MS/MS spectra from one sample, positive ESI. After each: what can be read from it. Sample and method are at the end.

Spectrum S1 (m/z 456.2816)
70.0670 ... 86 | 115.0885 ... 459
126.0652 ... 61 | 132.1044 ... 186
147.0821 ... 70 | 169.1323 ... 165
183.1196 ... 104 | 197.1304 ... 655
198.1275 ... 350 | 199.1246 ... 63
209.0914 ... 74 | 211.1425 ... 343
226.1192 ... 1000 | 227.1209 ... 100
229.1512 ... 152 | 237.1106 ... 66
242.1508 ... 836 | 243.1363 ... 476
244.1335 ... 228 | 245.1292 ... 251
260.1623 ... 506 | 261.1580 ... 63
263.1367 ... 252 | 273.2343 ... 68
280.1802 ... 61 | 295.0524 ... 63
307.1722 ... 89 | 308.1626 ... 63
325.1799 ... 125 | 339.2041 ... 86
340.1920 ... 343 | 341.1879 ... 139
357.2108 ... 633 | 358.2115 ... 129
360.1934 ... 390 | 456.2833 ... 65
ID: Ion C21H38N5O6+, likely [M+H]+ of C21H37N5O6; structure open. RT 2.4 min.
Peak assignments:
456.2833 = C21H38N5O6+ (precursor)
360.1934 = C19H26N3O4+ (loss of C2H12N2O2)
357.2108 = C16H29N4O5+ (loss of C5H9NO)
341.1879 = C20H25N2O3+
339.2041 = C16H27N4O4+
280.1802 = C18H22N3+
273.2343 = C18H29N2+
245.1292 = C14H17N2O2+
244.1335 = C15H18NO2+
242.1508 = C11H20N3O3+
226.1192 = C10H16N3O3+
209.0914 = C10H13N2O3+
199.1246 = C13H15N2+
198.1275 = C14H16N+
147.0821 = C10H11O+
126.0652 = C5H8N3O+
Ranked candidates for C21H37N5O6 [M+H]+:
CC(C)CC(NC(=O)C(CCC(N)=O)NC(=O)C1CCCN1C(=O)C(N)C(C)C)C(=O)O (in silico), p=0.15
CCC(C)C(NC(=O)C(CCC(N)=O)NC(=O)C1CCCN1C(=O)C(N)C(C)C)C(=O)O (in silico), p=0.05
something else, p=0.80

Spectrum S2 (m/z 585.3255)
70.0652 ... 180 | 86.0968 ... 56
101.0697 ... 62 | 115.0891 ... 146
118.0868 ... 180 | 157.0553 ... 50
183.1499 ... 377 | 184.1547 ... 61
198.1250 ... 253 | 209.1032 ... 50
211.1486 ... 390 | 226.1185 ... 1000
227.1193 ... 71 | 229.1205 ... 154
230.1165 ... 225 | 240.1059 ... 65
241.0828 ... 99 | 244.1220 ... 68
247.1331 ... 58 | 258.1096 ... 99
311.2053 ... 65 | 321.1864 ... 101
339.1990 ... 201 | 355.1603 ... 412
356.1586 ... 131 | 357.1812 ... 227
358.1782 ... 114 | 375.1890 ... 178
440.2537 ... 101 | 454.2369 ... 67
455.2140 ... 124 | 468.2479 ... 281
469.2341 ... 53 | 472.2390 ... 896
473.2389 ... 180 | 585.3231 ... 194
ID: Ion C26H45N6O9+, likely [M+H]+ of C26H44N6O9; structure open. RT 2.2 min.
Peak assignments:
585.3231 = C26H45N6O9+ (precursor)
469.2341 = C21H33N4O8+
468.2479 = C21H34N5O7+
454.2369 = C25H32N3O5+
356.1586 = C14H22N5O6+
247.1331 = C15H19O3+
244.1220 = C12H14N5O+
240.1059 = C8H18NO7+
230.1165 = C14H16NO2+
226.1185 = C10H16N3O3+
211.1486 = C16H19+
183.1499 = C10H19N2O+
118.0868 = C5H12NO2+
86.0968 = C5H12N+
70.0652 = C4H8N+
Ranked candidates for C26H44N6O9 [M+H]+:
CC(C)CC(N)C(=O)N1CCCC1C(=O)NC(CCC(N)=O)C(=O)NC(CCC(=O)O)C(=O)NC(C(=O)O)C(C)C (in silico), p=0.11
CCC(C)C(N)C(=O)N1CCCC1C(=O)NC(CCC(N)=O)C(=O)NC(CCC(=O)O)C(=O)NC(C(=O)O)C(C)C (in silico), p=0.06
something else, p=0.83

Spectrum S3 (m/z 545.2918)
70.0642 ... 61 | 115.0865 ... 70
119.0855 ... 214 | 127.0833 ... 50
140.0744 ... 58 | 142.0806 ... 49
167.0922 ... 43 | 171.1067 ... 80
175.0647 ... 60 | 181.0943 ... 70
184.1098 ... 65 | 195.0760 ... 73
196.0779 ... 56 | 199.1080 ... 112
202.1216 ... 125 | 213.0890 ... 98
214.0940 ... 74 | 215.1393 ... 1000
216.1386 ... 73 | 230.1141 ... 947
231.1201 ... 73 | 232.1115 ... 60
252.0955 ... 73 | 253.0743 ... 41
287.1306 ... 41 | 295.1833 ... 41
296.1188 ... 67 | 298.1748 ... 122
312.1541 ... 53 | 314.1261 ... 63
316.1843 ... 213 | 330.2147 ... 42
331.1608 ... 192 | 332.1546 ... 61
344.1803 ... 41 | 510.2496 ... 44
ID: Ion C23H41N6O9+, likely [M+H]+ of C23H40N6O9; structure open. RT 1.9 min.
Peak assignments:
510.2496 = C23H36N5O8+ (loss of H2O + NH3)
332.1546 = C12H22N5O6+
314.1261 = C14H20NO7+
232.1115 = C17H14N+
230.1141 = C9H16N3O4+
216.1386 = C14H18NO+
215.1393 = C10H19N2O3+
202.1216 = C13H16NO+
199.1080 = C9H15N2O3+
196.0779 = C13H10NO+
195.0760 = C9H11N2O3+
119.0855 = C9H11+
115.0865 = C5H11N2O+
70.0642 = C4H8N+
Ranked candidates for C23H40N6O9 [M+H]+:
CC(C)C(NC(=O)C1CCCN1C(=O)C(NC(=O)C(CCC(N)=O)NC(=O)C(N)C(C)O)C(C)O)C(=O)O (in silico), p=0.22
something else, p=0.78

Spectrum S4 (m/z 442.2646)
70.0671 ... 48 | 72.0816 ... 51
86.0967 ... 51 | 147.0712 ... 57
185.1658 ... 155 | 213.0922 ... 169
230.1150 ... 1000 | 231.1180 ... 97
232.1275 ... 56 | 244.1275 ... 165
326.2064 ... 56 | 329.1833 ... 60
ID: Ion C20H36N5O6+, likely [M+H]+ of C20H35N5O6; structure open. RT 1.7 min.
Peak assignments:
232.1275 = C9H18N3O4+
213.0922 = C14H13O2+
185.1658 = C10H21N2O+
86.0967 = C5H12N+
72.0816 = C4H10N+
Ranked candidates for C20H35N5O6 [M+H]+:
CCC(C)C(N)C(=O)NC(C(=O)N1CCCC1C(=O)NC(CC(N)=O)C(=O)O)C(C)C (in silico), p=0.09
CC(C)CC(N)C(=O)NC(C(=O)N1CCCC1C(=O)NC(CC(N)=O)C(=O)O)C(C)C (in silico), p=0.06
something else, p=0.85

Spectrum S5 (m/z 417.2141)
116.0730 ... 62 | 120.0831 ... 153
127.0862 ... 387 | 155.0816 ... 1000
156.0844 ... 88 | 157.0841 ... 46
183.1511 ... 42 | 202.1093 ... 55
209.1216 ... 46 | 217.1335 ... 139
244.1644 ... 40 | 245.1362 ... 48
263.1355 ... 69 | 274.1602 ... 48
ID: Ion C21H29N4O5+, likely [M+H]+ of C21H28N4O5; structure open. RT 2.4 min.
Peak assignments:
274.1602 = C20H20N+
263.1355 = C9H19N4O5+
245.1362 = C12H21O5+
244.1644 = C11H22N3O3+
217.1335 = C13H17N2O+
183.1511 = C10H19N2O+
155.0816 = C7H11N2O2+
127.0862 = C6H11N2O+
Ranked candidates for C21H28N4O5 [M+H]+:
NCC(=O)N1CCCC1C(=O)NC(Cc1ccccc1)C(=O)N1CCCC1C(=O)O (in silico), p=0.14
something else, p=0.86

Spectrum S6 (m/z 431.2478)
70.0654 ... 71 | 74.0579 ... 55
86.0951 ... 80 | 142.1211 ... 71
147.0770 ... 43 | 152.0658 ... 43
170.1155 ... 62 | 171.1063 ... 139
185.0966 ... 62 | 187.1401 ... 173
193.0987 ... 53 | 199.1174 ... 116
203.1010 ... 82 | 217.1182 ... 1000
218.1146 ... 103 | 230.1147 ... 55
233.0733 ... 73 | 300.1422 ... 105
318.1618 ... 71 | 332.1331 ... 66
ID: Ion C19H35N4O7+, likely [M+H]+ of C19H34N4O7; structure open. RT 1.6 min.
Peak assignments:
300.1422 = C14H22NO6+
233.0733 = C15H9N2O+
218.1146 = C8H16N3O4+
217.1182 = C9H17N2O4+
203.1010 = C8H15N2O4+
199.1174 = C8H15N4O2+
193.0987 = C10H13N2O2+
185.0966 = C13H13O+
152.0658 = C3H10N3O4+
147.0770 = C5H11N2O3+
86.0951 = C5H12N+
70.0654 = C4H8N+
Ranked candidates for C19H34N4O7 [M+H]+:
CC(C)CC(N)C(=O)NC(C(=O)N1CCCC1C(=O)NC(C(=O)O)C(C)O)C(C)O (in silico), p=0.06
CCC(C)C(N)C(=O)NC(C(=O)N1CCCC1C(=O)NC(C(=O)O)C(C)O)C(C)O (in silico), p=0.05
something else, p=0.89

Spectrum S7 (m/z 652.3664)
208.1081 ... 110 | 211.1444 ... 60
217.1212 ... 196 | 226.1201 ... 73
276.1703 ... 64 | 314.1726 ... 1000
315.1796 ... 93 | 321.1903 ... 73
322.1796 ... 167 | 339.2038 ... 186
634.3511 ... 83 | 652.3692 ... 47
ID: Ion C30H50N7O9+, likely [M+H]+ of C30H49N7O9; structure open. RT 2.1 min.
Peak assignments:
652.3692 = C30H50N7O9+ (precursor)
634.3511 = C30H48N7O8+ (loss of H2O)
276.1703 = C15H22N3O2+
211.1444 = C11H19N2O2+
208.1081 = C10H14N3O2+
Ranked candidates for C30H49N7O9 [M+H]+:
CC(C)CC(NC(=O)C1CCCN1C(=O)C(N)CCC(N)=O)C(=O)N1CCCC1C(=O)N1CCCC1C(=O)NC(C(=O)O)C(C)O (in silico), p=0.16
something else, p=0.84

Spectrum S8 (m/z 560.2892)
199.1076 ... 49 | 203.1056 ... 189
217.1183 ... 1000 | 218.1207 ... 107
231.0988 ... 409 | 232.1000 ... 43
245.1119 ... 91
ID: Ion formula C24H42N5O10+; adduct and structure open. RT 2.1 min.
Peak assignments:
217.1183 = C9H17N2O4+
203.1056 = C13H15O2+
199.1076 = C9H15N2O3+

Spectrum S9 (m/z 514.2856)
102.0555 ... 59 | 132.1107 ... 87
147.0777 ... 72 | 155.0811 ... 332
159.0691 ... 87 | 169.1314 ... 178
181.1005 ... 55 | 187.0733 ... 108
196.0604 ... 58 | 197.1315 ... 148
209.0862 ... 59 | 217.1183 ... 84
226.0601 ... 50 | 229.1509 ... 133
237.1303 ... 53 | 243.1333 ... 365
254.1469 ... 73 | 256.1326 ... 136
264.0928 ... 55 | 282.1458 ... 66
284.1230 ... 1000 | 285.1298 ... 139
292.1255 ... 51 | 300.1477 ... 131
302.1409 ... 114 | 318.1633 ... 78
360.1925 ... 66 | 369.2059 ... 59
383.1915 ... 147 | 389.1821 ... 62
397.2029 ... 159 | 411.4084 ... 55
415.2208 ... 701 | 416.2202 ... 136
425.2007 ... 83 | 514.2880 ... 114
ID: Ion C23H40N5O8+, likely [M+H]+ of C23H39N5O8; structure open. RT 2.2 min.
Peak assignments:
514.2880 = C23H40N5O8+ (precursor)
425.2007 = C19H29N4O7+ (loss of C4H11NO)
416.2202 = C22H30N3O5+ (loss of CH10N2O3)
415.2208 = C18H31N4O7+ (loss of C5H9NO)
383.1915 = C17H27N4O6+
300.1477 = C8H22N5O7+
292.1255 = C9H18N5O6+
264.0928 = C7H14N5O6+
256.1326 = C16H18NO2+
243.1333 = C11H19N2O4+
226.0601 = C12H8N3O2+
217.1183 = C9H17N2O4+
209.0862 = C5H13N4O5+
197.1315 = C15H17+
181.1005 = C14H13+
155.0811 = C7H11N2O2+
147.0777 = C5H11N2O3+
102.0555 = C4H8NO2+
Ranked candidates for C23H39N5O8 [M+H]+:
CC(C)CC(NC(=O)C(CCC(=O)O)NC(=O)CNC(=O)C1CCCN1C(=O)C(N)C(C)C)C(=O)O (in silico), p=0.07
CCC(C)C(NC(=O)C(CCC(=O)O)NC(=O)CNC(=O)C1CCCN1C(=O)C(N)C(C)C)C(=O)O (in silico), p=0.04
something else, p=0.89

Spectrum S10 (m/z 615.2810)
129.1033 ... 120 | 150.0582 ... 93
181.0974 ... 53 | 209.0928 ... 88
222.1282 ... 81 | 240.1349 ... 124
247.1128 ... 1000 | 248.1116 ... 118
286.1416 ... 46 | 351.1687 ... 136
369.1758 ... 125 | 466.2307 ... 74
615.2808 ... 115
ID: Ion C26H43N6O9S+, likely [M+H]+ of C26H42N6O9S; structure open. RT 2.0 min.
Peak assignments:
615.2808 = C26H43N6O9S+ (precursor)
209.0928 = C10H13N2O3+
181.0974 = C9H13N2O2+
150.0582 = C5H12NO2S+
129.1033 = C6H13N2O+
Ranked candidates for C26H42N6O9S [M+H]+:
CSCCC(NC(=O)C1CCCN1C(=O)C(CCC(=O)O)NC(=O)C(CCCCN)NC(=O)C1CCC(=O)N1)C(=O)O (in silico), p=0.22
something else, p=0.78

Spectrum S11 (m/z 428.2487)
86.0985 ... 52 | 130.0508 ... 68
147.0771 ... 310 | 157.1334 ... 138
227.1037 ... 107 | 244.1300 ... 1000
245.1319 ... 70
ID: Ion C19H34N5O6+, likely [M+H]+ of C19H33N5O6; structure open. RT 1.9 min.
Peak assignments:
244.1300 = C10H18N3O4+
227.1037 = C10H15N2O4+
157.1334 = C8H17N2O+
147.0771 = C5H11N2O3+
130.0508 = C5H8NO3+
Ranked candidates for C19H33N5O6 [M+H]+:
CCC(C)C(NC(=O)C(C)N)C(=O)N1CCCC1C(=O)NC(CCC(N)=O)C(=O)O (in silico), p=0.14
CC(C)CC(NC(=O)C(C)N)C(=O)N1CCCC1C(=O)NC(CCC(N)=O)C(=O)O (in silico), p=0.09
something else, p=0.77

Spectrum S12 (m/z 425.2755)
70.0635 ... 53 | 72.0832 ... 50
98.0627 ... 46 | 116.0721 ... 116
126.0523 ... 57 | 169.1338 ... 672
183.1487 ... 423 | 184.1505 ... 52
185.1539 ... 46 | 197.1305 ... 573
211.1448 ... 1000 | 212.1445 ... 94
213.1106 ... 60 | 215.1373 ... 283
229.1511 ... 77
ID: Ion C21H37N4O5+, likely [M+H]+ of C21H36N4O5; structure open. RT 2.4 min.
Peak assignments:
215.1373 = C10H19N2O3+
212.1445 = C15H18N+
211.1448 = C11H19N2O2+
183.1487 = C10H19N2O+
169.1338 = C9H17N2O+
116.0721 = C5H10NO2+
70.0635 = C4H8N+
Ranked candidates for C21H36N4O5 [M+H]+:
CC(C)CC(N)C(=O)N1CCCC1C(=O)NC(C(=O)N1CCCC1C(=O)O)C(C)C (in silico), p=0.14
CCC(C)C(N)C(=O)N1CCCC1C(=O)NC(C(=O)N1CCCC1C(=O)O)C(C)C (in silico), p=0.04
something else, p=0.82

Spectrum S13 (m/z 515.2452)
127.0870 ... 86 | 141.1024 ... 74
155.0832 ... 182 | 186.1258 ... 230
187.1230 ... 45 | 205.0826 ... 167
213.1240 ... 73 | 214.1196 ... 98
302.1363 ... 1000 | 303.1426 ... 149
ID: Ion C21H35N6O9+, likely [M+H]+ of C21H34N6O9; structure open. RT 1.8 min.
Peak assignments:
214.1196 = C9H16N3O3+
213.1240 = C10H17N2O3+
187.1230 = C12H15N2+
155.0832 = C7H11N2O2+
141.1024 = C7H13N2O+
127.0870 = C6H11N2O+
Ranked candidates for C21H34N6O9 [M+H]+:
CC(C)C(NC(=O)C(N)CC(N)=O)C(=O)N1CCCC1C(=O)NCC(=O)NC(CCC(=O)O)C(=O)O (in silico), p=0.21
something else, p=0.79

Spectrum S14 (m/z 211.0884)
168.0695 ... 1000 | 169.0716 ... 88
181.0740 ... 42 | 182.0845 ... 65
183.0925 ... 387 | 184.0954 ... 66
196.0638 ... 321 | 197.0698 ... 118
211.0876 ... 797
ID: Pyocyanin, C[n+]1c2ccccc2nc2c([O-])cccc21; C13H10N2O, [M+H]+. No standard was run. Likely class: Diazanaphthalenes. RT 1.8 min.
Peak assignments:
211.0876 = C13H11N2O+ (precursor)
183.0925 = C12H11N2+ (loss of CO)
181.0740 = C12H9N2+ (loss of CH2O)
Ranked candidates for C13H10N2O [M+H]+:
Pyocyanin, C[n+]1c2ccccc2nc2c([O-])cccc21, p=0.90
something else, p=0.10

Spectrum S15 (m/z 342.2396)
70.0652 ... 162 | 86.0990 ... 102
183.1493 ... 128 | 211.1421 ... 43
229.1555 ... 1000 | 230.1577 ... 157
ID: [M+H]+ of C17H31N3O4: diprotin A, CCC(C)C(N)C(=O)N1CCCC1C(=O)NC(C(=O)O)C(C)CC, or an isomer much like it. RT 2.4 min.
Peak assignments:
229.1555 = C11H21N2O3+
211.1421 = C11H19N2O2+
183.1493 = C10H19N2O+
70.0652 = C4H8N+
Ranked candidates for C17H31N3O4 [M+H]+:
diprotin A, CCC(C)C(N)C(=O)N1CCCC1C(=O)NC(C(=O)O)C(C)CC, p=0.15
Leu-Pro-Ile, CCC(C)C(NC(=O)C1CCCN1C(=O)C(N)CC(C)C)C(=O)O, p=0.04
Ile-Pro-Leu, CCC(C)C(N)C(=O)N1CCCC1C(=O)NC(CC(C)C)C(=O)O, p=0.04
something else, p=0.77

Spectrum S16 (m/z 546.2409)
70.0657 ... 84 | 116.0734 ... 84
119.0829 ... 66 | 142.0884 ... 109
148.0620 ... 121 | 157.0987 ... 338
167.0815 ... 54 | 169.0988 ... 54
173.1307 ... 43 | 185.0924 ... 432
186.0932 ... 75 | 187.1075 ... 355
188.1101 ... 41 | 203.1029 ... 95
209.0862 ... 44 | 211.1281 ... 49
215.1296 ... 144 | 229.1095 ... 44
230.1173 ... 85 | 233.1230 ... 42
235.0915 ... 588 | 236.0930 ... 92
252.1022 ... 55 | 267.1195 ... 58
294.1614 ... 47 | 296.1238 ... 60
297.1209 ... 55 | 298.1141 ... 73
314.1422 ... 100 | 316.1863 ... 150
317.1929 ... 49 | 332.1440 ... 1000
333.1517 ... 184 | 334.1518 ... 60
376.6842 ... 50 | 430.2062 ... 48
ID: Ion C22H36N5O11+, likely [M+H]+ of C22H35N5O11; structure open. RT 1.8 min.
Peak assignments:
317.1929 = C16H29O6+
296.1238 = C13H18N3O5+
294.1614 = C18H20N3O+
252.1022 = C16H14NO2+
235.0915 = C8H15N2O6+
233.1230 = C8H17N4O4+
230.1173 = C14H16NO2+
211.1281 = C7H19N2O5+
209.0862 = C5H13N4O5+
203.1029 = C8H15N2O4+
187.1075 = C8H15N2O3+
185.0924 = C8H13N2O3+
173.1307 = C13H17+
169.0988 = C8H13N2O2+
167.0815 = C8H11N2O2+
157.0987 = C7H13N2O2+
119.0829 = C4H11N2O2+
70.0657 = C4H8N+
Ranked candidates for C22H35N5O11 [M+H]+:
CC(C)C(NC(=O)C(N)CC(=O)O)C(=O)N1CCCC1C(=O)NC(CO)C(=O)NC(CCC(=O)O)C(=O)O (in silico), p=0.22
something else, p=0.78

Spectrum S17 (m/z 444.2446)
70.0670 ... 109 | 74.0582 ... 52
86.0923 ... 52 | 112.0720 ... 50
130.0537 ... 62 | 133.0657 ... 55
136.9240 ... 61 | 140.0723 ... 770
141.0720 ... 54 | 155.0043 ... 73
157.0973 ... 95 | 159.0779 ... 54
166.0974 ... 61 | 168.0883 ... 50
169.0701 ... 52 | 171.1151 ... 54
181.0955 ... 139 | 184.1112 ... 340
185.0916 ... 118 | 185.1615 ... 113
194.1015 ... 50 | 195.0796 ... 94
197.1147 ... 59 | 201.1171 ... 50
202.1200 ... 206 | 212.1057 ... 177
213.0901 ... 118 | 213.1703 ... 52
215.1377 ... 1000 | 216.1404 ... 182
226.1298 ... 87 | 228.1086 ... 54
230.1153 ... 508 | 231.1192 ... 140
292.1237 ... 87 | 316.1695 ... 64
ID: Ion C19H34N5O7+, likely [M+H]+ of C19H33N5O7; structure open. RT 1.6 min.
Peak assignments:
292.1237 = C9H18N5O6+
215.1377 = C10H19N2O3+
213.1703 = C10H21N4O+
213.0901 = C14H13O2+
212.1057 = C14H14NO+
197.1147 = C6H17N2O5+
195.0796 = C14H11O+
185.0916 = C8H13N2O3+
184.1112 = C13H14N+
171.1151 = C13H15+
166.0974 = C8H12N3O+
159.0779 = C6H11N2O3+
157.0973 = C7H13N2O2+
140.0723 = C7H10NO2+
133.0657 = C9H9O+
70.0670 = C4H8N+
Ranked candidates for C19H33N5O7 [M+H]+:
CC(C)C(NC(=O)C1CCCN1C(=O)C(NC(=O)C(N)CCC(N)=O)C(C)O)C(=O)O (in silico), p=0.16
something else, p=0.84

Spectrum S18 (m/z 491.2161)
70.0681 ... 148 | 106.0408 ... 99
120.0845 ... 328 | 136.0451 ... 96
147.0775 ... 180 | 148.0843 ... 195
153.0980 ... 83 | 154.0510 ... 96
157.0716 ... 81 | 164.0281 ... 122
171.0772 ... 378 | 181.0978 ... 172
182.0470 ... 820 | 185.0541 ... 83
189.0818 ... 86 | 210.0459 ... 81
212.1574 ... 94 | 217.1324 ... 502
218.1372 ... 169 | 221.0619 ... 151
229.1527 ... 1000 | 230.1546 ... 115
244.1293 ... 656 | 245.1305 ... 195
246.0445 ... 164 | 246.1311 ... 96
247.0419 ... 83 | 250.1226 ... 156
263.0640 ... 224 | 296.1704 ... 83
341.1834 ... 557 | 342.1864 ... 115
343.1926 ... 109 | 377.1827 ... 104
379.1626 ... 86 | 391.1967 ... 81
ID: Ion C20H35N4O8S+, likely [M+H]+ of C20H34N4O8S; structure open. RT 2.0 min.
Peak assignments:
246.0445 = C9H12NO5S+
244.1293 = C10H18N3O4+
229.1527 = C11H21N2O3+
217.1324 = C13H17N2O+
185.0541 = C7H9N2O4+
182.0470 = C5H12NO4S+
181.0978 = C9H13N2O2+
171.0772 = C7H11N2O3+
164.0281 = C7H6N3S+
157.0716 = C5H9N4O2+
154.0510 = C7H8NO3+
147.0775 = C5H11N2O3+
120.0845 = C5H14NS+
106.0408 = C5H4N3+

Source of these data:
Organism or sample type: Pseudomonas aeruginosa
Acquired on: microTOF LC
Sample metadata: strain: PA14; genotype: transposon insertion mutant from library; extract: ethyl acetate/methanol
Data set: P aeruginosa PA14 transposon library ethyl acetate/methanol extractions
Keywords: proteomics
MassIVE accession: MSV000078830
